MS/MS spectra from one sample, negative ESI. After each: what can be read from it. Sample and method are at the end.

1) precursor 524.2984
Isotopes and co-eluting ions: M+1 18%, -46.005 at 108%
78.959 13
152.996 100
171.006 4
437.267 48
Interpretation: Lipid LPS 18:0 (C24H48NO9P, [M-H]-), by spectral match. The spectrum gives chain length, not branching or attachment site. (lysophosphatidylserine). Eluted at 5.7 min. Energy setting: 30.

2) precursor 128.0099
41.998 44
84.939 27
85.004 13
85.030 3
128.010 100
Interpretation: Main product ions: 85.004 C2HN2O2-, 41.998 CNO-. The ion is C3H2N3O3-. Confidence 1.00. Eluted at 5.8 min. Energy setting: 30.

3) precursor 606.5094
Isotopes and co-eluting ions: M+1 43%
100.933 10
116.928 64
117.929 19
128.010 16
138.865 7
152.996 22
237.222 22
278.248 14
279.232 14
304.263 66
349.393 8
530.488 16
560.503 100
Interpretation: The ion is C37H68NO5-. Likely class: Sphingolipids. Confidence 1.00. Eluted at 5.8 min. Energy setting: 30.

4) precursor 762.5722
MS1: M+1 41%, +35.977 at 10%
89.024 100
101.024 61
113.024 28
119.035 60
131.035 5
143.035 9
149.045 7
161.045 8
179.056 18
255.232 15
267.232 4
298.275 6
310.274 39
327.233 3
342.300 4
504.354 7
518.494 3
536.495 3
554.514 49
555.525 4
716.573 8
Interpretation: Assigned ions: 554.514 C34H68NO4-, 119.035 C4H7O4-, 101.024 C4H5O3-, 89.024 C3H5O3-. The ion is C41H80NO11-. Confidence 0.97. Eluted at 5.9 min. Energy setting: 30.

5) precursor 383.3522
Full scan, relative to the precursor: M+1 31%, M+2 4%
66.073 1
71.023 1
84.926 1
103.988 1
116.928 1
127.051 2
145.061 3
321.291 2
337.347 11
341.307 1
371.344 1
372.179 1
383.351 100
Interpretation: The ion is C24H47O3-. Likely class: Fatty Acyls. Confidence 0.99. Eluted at 5.9 min. Energy setting: 30.

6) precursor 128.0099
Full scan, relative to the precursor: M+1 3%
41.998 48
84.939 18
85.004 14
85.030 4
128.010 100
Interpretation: The ion is C3H2N3O3-. Confidence 1.00. Eluted at 5.7 min. Energy setting: 30.

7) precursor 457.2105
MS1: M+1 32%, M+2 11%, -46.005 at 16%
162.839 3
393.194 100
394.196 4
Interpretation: Not annotated. Eluted at 5.9 min. Energy setting: 30.

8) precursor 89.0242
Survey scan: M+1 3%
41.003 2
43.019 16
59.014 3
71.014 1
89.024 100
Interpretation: The ion is C3H5O3-. Possibly formed in the source. Confidence 1.00. Eluted at 6.0 min. Energy setting: 30.

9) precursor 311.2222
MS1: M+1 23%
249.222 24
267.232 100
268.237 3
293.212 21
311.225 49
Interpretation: The ion is C18H31O4-. Likely class: Fatty Acyls. Confidence 1.00. Eluted at 5.7 min. Energy setting: 30.

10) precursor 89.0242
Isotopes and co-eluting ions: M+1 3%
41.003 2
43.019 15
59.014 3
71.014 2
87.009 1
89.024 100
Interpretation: The ion is C3H5O3-. Possibly formed in the source. Confidence 1.00. Eluted at 5.9 min. Energy setting: 30.

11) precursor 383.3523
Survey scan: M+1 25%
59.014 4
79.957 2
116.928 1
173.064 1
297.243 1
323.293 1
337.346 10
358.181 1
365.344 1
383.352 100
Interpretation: The ion is C24H47O3-. Likely class: Fatty Acyls. Confidence 1.00. Eluted at 5.7 min. Energy setting: 30.

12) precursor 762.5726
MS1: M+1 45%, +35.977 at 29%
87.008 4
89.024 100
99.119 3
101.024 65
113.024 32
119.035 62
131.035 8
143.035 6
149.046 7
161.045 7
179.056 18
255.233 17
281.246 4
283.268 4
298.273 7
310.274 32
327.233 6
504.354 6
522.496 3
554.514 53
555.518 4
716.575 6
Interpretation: Fragments: 554.514 C34H68NO4-, 310.274 C19H36NO2-, 119.035 C4H7O4-, 113.024 C5H5O3-, 101.024 C4H5O3-, 89.024 C3H5O3-. The ion is C41H80NO11-. Confidence 0.97. Eluted at 5.9 min. Energy setting: 30.

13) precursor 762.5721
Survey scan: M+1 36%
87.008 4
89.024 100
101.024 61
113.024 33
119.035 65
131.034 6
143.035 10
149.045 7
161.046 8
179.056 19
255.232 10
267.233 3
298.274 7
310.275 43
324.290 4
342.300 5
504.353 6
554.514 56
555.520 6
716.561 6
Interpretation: The ion is C41H80NO11-. Confidence 0.99. Eluted at 5.8 min. Energy setting: 30.

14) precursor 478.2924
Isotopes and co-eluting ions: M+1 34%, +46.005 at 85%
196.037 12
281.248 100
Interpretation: lysophosphatidylethanolamine; LPE 18:1; C23H46NO7P; [M-H]-. Eluted at 5.8 min. Energy setting: 30.

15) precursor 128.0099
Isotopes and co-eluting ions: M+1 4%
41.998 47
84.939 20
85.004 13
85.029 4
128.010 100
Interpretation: The ion is C3H2N3O3-. Confidence 1.00. Eluted at 5.9 min. Energy setting: 30.

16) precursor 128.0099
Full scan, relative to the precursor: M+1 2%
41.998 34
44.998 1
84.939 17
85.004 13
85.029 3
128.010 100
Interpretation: Assigned ions: 85.004 C2HN2O2-, 41.998 CNO-. The ion is C3H2N3O3-. Confidence 1.00. Eluted at 5.7 min. Energy setting: 30.

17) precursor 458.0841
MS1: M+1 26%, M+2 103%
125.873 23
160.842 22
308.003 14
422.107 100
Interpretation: Not annotated. Eluted at 5.8 min. Energy setting: 30.

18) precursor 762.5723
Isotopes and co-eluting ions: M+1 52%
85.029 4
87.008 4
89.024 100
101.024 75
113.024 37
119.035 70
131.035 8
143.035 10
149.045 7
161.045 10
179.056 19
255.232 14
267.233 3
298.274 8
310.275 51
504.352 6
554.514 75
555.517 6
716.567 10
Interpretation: The ion is C41H80NO11-. Confidence 0.97. Eluted at 5.7 min. Energy setting: 30.

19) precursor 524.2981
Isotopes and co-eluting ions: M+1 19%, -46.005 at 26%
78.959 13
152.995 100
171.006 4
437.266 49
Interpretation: The precursor loses C3H5NO2 (a serine residue) to 437.266. Marker ions: 152.995 glycerophosphate minus water. C24H48NO9P, seen as [M-H]-: LPS 18:0. The spectrum gives chain length, not branching or attachment site. Class: lysophosphatidylserine. Eluted at 5.7 min. Energy setting: 30.

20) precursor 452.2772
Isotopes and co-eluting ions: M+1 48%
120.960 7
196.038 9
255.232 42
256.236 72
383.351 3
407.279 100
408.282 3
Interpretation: lysophosphatidylethanolamine; LPE 16:0; C21H44NO7P; [M-H]-. The spectrum gives chain length, not branching or attachment site. Eluted at 5.7 min. Energy setting: 30.

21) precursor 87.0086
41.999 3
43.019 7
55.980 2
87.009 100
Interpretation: The ion is C3H3O3-. Confidence 1.00. Eluted at 5.7 min. Energy setting: 30.

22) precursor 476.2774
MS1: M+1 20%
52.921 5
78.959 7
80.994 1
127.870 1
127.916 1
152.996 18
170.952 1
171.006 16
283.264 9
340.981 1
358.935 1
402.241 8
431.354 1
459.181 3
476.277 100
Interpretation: Main product ions: 283.264 C18H35O2-, 171.006 C3H8O6P-, 152.996 C3H6O5P-. The ion is C23H43NO7P-. Likely class: Glycerophospholipids. Confidence 0.91. Eluted at 5.9 min. Energy setting: 30.

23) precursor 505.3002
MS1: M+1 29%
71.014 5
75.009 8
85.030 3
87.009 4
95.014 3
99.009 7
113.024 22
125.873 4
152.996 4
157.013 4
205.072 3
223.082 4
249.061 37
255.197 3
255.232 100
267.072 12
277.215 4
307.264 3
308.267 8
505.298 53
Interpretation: The ion is C25H45O10-. Confidence 0.99. Eluted at 5.9 min. Energy setting: 30.

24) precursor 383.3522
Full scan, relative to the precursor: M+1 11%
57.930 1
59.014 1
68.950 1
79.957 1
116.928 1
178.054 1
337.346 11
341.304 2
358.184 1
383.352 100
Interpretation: Fragment formulas: 337.346 C23H45O-, 59.014 C2H3O2-. The ion is C24H47O3-. Likely class: Fatty Acyls. Confidence 1.00. Eluted at 5.8 min. Energy setting: 30.

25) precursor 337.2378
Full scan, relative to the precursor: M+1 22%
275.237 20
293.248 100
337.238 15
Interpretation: Main product ions: 293.248 C19H33O2-, 275.237 C19H31O-. Likely formula C20H34O4 ([M-H]-, ion C20H33O4-). Confidence 0.99. Eluted at 5.8 min. Energy setting: 30.

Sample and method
Source: Mus musculus
Mass spectrometer: Thermo Orbitrap Exploris 120
This injection: dose: 24 mg/kg; treatment: sodium fluoride (gavage); extract: 80% methanol-water; strain: C57BL/6J; time: 8 weeks; material: ileal contents
Project: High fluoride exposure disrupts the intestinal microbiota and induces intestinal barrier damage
